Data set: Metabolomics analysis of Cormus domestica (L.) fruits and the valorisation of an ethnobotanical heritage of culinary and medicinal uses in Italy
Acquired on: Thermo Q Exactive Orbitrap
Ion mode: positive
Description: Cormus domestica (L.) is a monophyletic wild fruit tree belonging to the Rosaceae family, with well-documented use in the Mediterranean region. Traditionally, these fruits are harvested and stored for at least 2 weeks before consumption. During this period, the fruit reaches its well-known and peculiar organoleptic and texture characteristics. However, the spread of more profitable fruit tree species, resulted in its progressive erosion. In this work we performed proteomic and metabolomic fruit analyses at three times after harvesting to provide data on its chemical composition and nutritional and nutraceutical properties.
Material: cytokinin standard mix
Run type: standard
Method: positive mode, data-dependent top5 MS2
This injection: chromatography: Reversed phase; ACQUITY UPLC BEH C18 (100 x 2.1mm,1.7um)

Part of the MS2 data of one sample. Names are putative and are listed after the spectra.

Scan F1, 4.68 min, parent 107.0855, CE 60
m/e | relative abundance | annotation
56.965 | 566 | 
65.039 | 1877 | C5H5+
79.054 | 1423 | C6H7+
91.054 | 10000 | C7H7+
93.037 | 576 | 
105.070 | 2769 | 
107.086 | 4673 | precursor
Scan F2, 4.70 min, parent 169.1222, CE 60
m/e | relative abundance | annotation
56.942 | 1274 | 
59.930 | 935 | 
60.938 | 2269 | 
67.054 | 1802 | C5H7+
70.065 | 828 | 
71.049 | 801 | C4H7O+
72.937 | 1089 | 
77.941 | 894 | 
79.054 | 2480 | C6H7+
81.070 | 6235 | C6H9+
90.948 | 1302 | 
91.054 | 4824 | C7H7+
93.070 | 4006 | C7H9+
95.049 | 2109 | C6H7O+
95.086 | 947 | C7H11+
104.964 | 1799 | 
105.070 | 1912 | C8H9+
106.944 | 1244 | 
107.086 | 10000 | C8H11+
108.959 | 2454 | 
109.065 | 2218 | C7H9O+
109.101 | 2045 | C8H13+
119.061 | 781 | 
122.974 | 1067 | 
123.081 | 980 | C8H11O+
123.117 | 5259 | C9H15+
133.102 | 767 | C10H13+
151.112 | 1301 | C10H15O+
Scan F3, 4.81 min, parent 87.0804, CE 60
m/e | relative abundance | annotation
53.002 | 612 | 
59.049 | 503 | C3H7O+
69.070 | 10000 | C5H9+
87.081 | 3469 | precursor
Scan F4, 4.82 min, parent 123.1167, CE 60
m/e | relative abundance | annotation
57.070 | 543 | C4H9+
67.054 | 1812 | C5H7+
72.937 | 938 | 
79.054 | 2175 | C6H7+
80.050 | 3347 | 
81.070 | 10000 | C6H9+
90.948 | 995 | 
95.049 | 1107 | 
95.086 | 1715 | C7H11+
96.044 | 1190 | 
105.045 | 413 | 
108.959 | 425 | 
123.117 | 4885 | precursor
Scan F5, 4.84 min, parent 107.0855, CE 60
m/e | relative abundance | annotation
56.965 | 1528 | 
65.039 | 2163 | C5H5+
75.026 | 642 | 
79.054 | 1754 | C6H7+
91.054 | 10000 | C7H7+
93.037 | 1147 | 
105.045 | 401 | 
105.070 | 3022 | 
107.086 | 4834 | precursor
Scan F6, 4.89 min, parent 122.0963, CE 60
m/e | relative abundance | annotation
57.935 | 544 | 
62.929 | 440 | 
79.054 | 717 | C6H7+
80.049 | 69 | C5H6N+
81.040 | 63 | 
81.070 | 241 | C6H9+
91.054 | 50 | C7H7+
93.057 | 102 | C6H7N+•
94.065 | 129 | C6H8N+
95.049 | 105 | 
105.034 | 90 | 
105.045 | 133 | 
106.065 | 186 | C7H8N+
107.073 | 462 | C7H9N+•
107.972 | 190 | 
122.097 | 10000 | precursor
Scan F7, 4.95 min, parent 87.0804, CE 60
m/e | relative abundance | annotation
53.002 | 447 | 
69.070 | 10000 | C5H9+
87.080 | 3030 | precursor
Scan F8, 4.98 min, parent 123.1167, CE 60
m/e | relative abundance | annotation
55.054 | 407 | C4H7+
57.070 | 513 | C4H9+
67.054 | 1931 | C5H7+
72.937 | 810 | 
79.054 | 2383 | C6H7+
80.049 | 3284 | 
81.070 | 10000 | C6H9+
90.948 | 943 | 
93.070 | 497 | C7H9+
95.049 | 1109 | 
95.086 | 1984 | C7H11+
96.044 | 1238 | 
123.117 | 4568 | precursor
Scan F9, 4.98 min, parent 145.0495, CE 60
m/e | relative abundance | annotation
53.039 | 821 | C4H5+
55.018 | 2078 | C3H3O+
56.965 | 1002 | 
57.034 | 1632 | C3H5O+
62.929 | 8940 | 
67.054 | 499 | C5H7+
67.924 | 1516 | 
69.034 | 6172 | C4H5O+
71.013 | 930 | C3H3O2+
71.049 | 3699 | C4H7O+
71.053 | 557 | 
72.044 | 1074 | 
80.931 | 853 | 
81.034 | 1914 | C5H5O+
81.070 | 697 | 
82.947 | 620 | 
83.013 | 908 | C4H3O2+
84.960 | 2467 | 
85.028 | 5981 | C4H5O2+
85.065 | 556 | 
86.943 | 1802 | 
97.029 | 1702 | C5H5O2+
99.044 | 10000 | C5H7O2+
100.959 | 1647 | 
121.966 | 7744 | 
127.039 | 3145 | C6H7O3+
130.933 | 686 | 
145.050 | 2034 | precursor
Scan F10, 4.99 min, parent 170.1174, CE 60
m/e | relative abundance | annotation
55.018 | 1984 | C3H3O+
55.054 | 10000 | C4H7+
57.070 | 2966 | 
58.065 | 712 | C3H8N+
67.054 | 2974 | C5H7+
69.070 | 1100 | C5H9+
72.044 | 942 | C3H6NO+
79.054 | 7104 | C6H7+
81.070 | 3274 | C6H9+
83.086 | 8960 | C6H11+
86.060 | 1680 | C4H8NO+
91.054 | 1694 | C7H7+
92.050 | 1262 | 
93.057 | 3044 | 
93.070 | 2280 | C7H9+
97.101 | 6865 | C7H13+
100.076 | 920 | 
100.112 | 2104 | C6H14N+
107.086 | 6289 | C8H11+
107.960 | 4395 | 
108.089 | 945 | 
109.101 | 805 | 
124.112 | 3403 | C8H14N+
125.096 | 7471 | C8H13O+
135.081 | 2522 | C9H11O+
142.123 | 2791 | 
153.092 | 1569 | 
170.118 | 5977 | precursor
Scan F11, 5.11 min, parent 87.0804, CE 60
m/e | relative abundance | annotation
59.049 | 610 | C3H7O+
67.054 | 430 | 
69.070 | 10000 | C5H9+
87.081 | 3389 | precursor
Scan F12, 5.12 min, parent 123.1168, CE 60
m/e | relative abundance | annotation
55.054 | 479 | C4H7+
57.070 | 405 | C4H9+
67.054 | 1720 | C5H7+
72.937 | 933 | 
79.054 | 2260 | C6H7+
80.050 | 2927 | 
81.070 | 10000 | C6H9+
90.948 | 1089 | 
95.049 | 1243 | 
95.086 | 1796 | C7H11+
96.044 | 942 | 
108.959 | 509 | 
123.117 | 4526 | precursor
Scan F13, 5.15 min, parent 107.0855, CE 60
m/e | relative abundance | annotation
56.965 | 1136 | 
65.039 | 1836 | C5H5+
75.026 | 635 | 
79.054 | 1469 | C6H7+
91.054 | 10000 | C7H7+
93.037 | 981 | 
95.049 | 421 | 
105.070 | 2676 | 
107.086 | 4458 | precursor
Scan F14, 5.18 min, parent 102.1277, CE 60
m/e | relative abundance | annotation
57.070 | 294 | C4H9+
58.065 | 1309 | C3H8N+
72.081 | 353 | C4H10N+
74.060 | 173 | 
74.097 | 1909 | C4H12N+
85.029 | 187 | 
102.128 | 10000 | precursor
Scan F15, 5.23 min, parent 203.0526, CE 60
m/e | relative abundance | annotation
55.018 | 98 | C3H3O+
55.055 | 476 | C4H7+
61.028 | 95 | C2H5O2+
62.936 | 87 | 
69.070 | 232 | 
79.054 | 210 | 
83.085 | 524 | 
84.960 | 159 | 
105.863 | 94 | 
111.044 | 109 | C6H7O2+
111.080 | 153 | 
126.954 | 244 | 
139.843 | 94 | 
157.085 | 119 | 
158.990 | 262 | C3H4NaO6+
174.985 | 387 | 
189.001 | 205 | 
189.113 | 107 | 
203.053 | 10000 | precursor
Scan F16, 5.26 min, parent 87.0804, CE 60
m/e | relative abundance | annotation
53.002 | 447 | 
59.049 | 454 | C3H7O+
69.070 | 10000 | C5H9+
87.081 | 2788 | precursor
Scan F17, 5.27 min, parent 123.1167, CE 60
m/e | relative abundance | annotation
57.070 | 552 | C4H9+
67.054 | 1677 | C5H7+
72.937 | 650 | 
79.054 | 2180 | C6H7+
80.050 | 2179 | 
81.070 | 10000 | C6H9+
90.948 | 755 | 
95.049 | 873 | 
95.086 | 1862 | C7H11+
96.045 | 931 | 
123.117 | 4600 | precursor
Scan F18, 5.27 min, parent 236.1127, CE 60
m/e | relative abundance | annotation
51.940 | 449 | 
56.050 | 1086 | 
57.034 | 1162 | C3H5O+
58.065 | 574 | 
74.889 | 488 | 
103.860 | 637 | 
104.071 | 1366 | 
105.073 | 843 | 
117.960 | 603 | 
120.081 | 600 | 
129.018 | 623 | C5H5O4+
133.106 | 645 | 
157.158 | 734 | 
159.065 | 10000 | C7H11O4+
Scan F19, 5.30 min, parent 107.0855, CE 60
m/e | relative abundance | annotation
56.965 | 1215 | 
65.039 | 1635 | C5H5+
79.054 | 1356 | C6H7+
91.054 | 10000 | C7H7+
93.037 | 533 | 
95.049 | 428 | 
105.045 | 411 | 
105.070 | 2683 | 
107.086 | 4392 | precursor
Scan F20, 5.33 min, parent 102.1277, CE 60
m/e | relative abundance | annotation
57.070 | 300 | C4H9+
58.065 | 1487 | C3H8N+
72.081 | 409 | C4H10N+
74.060 | 191 | 
74.096 | 2046 | C4H12N+
85.028 | 159 | 
102.128 | 10000 | precursor
Scan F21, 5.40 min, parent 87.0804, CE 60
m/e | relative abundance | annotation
53.002 | 511 | 
59.049 | 605 | C3H7O+
69.070 | 10000 | C5H9+
87.080 | 3237 | precursor
Scan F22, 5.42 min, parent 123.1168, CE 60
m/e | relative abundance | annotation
57.070 | 481 | C4H9+
67.054 | 1719 | C5H7+
69.070 | 410 | C5H9+
72.937 | 728 | 
79.054 | 2129 | C6H7+
80.049 | 2218 | 
81.070 | 10000 | C6H9+
90.948 | 660 | 
95.049 | 782 | 
95.086 | 1757 | C7H11+
96.044 | 722 | 
108.959 | 467 | 
123.117 | 4663 | precursor

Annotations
F1 (107.0855): Composition C8H11+; not identified further.
F2 (169.1222): Likely formula C10H16O2 ([M+H]+, ion C10H17O2+).
F3 (87.0804): Likely formula C5H10O ([M+H]+, ion C5H11O+).
Chance of each structure for C5H10O [M+H]+: Cyclopentanol, OC1CCCC1 25%; 2-Methyltetrahydrofuran, CC1CCCO1 5%; Isoprenol, C=C(C)CCO 4%; Tetrahydropyran, C1CCOCC1 3%; something else 63%
F4 (123.1167): Composition C9H15+; not identified further.
F5 (107.0855): Composition C8H11+; not identified further.
Chance of each structure for C8H12O [M+H-H2O]+: 2,5-dimethylcyclohexa-2,4-dien-1-ol, CC1=CC=C(C)C(O)C1 7%; 1,5-dimethylcyclohexa-2,4-dien-1-ol, CC1=CC=CC(C)(O)C1 6%; 1,4-dimethylcyclohexa-2,4-dien-1-ol, CC1=CCC(C)(O)C=C1 5%; something else 82%
F6 (122.0963): Composition C8H12N+; not identified further. Likely class: Pyridines and derivatives.
F7 (87.0804): Likely formula C5H10O ([M+H]+, ion C5H11O+).
Chance of each structure for C5H10O [M+H]+: Cyclopentanol, OC1CCCC1 25%; 2-Methyltetrahydrofuran, CC1CCCO1 5%; Isoprenol, C=C(C)CCO 4%; Tetrahydropyran, C1CCOCC1 3%; something else 63%
F8 (123.1167): Composition C9H15+; not identified further.
F9 (145.0495): Composition C6H9O4+; not identified further.
F10 (170.1174): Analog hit: Azelaic acid | O=C(O)CCCCCCCC(=O)O | [M+H-H2O]+ | delta -0.9840 | +HN -O. Ion formula C9H16NO2+. The scaffold is a hypothesis.
F11 (87.0804): Likely formula C5H10O ([M+H]+, ion C5H11O+).
Chance of each structure for C5H10O [M+H]+: Cyclopentanol, OC1CCCC1 25%; 2-Methyltetrahydrofuran, CC1CCCO1 5%; Isoprenol, C=C(C)CCO 4%; Tetrahydropyran, C1CCOCC1 3%; something else 63%
F12 (123.1168): Composition C9H15+; not identified further.
F13 (107.0855): Composition C8H11+; not identified further.
Chance of each structure for C8H12O [M+H-H2O]+: 2,5-dimethylcyclohexa-2,4-dien-1-ol, CC1=CC=C(C)C(O)C1 7%; 1,5-dimethylcyclohexa-2,4-dien-1-ol, CC1=CC=CC(C)(O)C1 6%; 1,4-dimethylcyclohexa-2,4-dien-1-ol, CC1=CCC(C)(O)C=C1 5%; something else 82%
F14 (102.1277): Composition C6H16N+; not identified further. Likely class: Organonitrogen compounds.
F15 (203.0526): Likely formula C6H12O6 ([M+Na]+, ion C6H12NaO6+).
F16 (87.0804): Likely formula C5H10O ([M+H]+, ion C5H11O+).
Chance of each structure for C5H10O [M+H]+: Cyclopentanol, OC1CCCC1 25%; 2-Methyltetrahydrofuran, CC1CCCO1 5%; Isoprenol, C=C(C)CCO 4%; Tetrahydropyran, C1CCOCC1 3%; something else 63%
F17 (123.1167): Composition C9H15+; not identified further.
F18 (236.1127): Composition C9H18NO6+; not identified further.
Chance of each structure for C9H14O6 [M+NH4]+: triacetin, CC(=O)OCC(COC(C)=O)OC(C)=O 33%; something else 67%
F19 (107.0855): Composition C8H11+; not identified further.
Chance of each structure for C8H12O [M+H-H2O]+: 2,5-dimethylcyclohexa-2,4-dien-1-ol, CC1=CC=C(C)C(O)C1 7%; 1,5-dimethylcyclohexa-2,4-dien-1-ol, CC1=CC=CC(C)(O)C1 6%; 1,4-dimethylcyclohexa-2,4-dien-1-ol, CC1=CCC(C)(O)C=C1 5%; something else 82%
F20 (102.1277): Composition C6H16N+; not identified further. Likely class: Organonitrogen compounds.
F21 (87.0804): Likely formula C5H10O ([M+H]+, ion C5H11O+).
Chance of each structure for C5H10O [M+H]+: Cyclopentanol, OC1CCCC1 25%; 2-Methyltetrahydrofuran, CC1CCCO1 5%; Isoprenol, C=C(C)CCO 4%; Tetrahydropyran, C1CCOCC1 3%; something else 63%
F22 (123.1168): Composition C9H15+; not identified further.
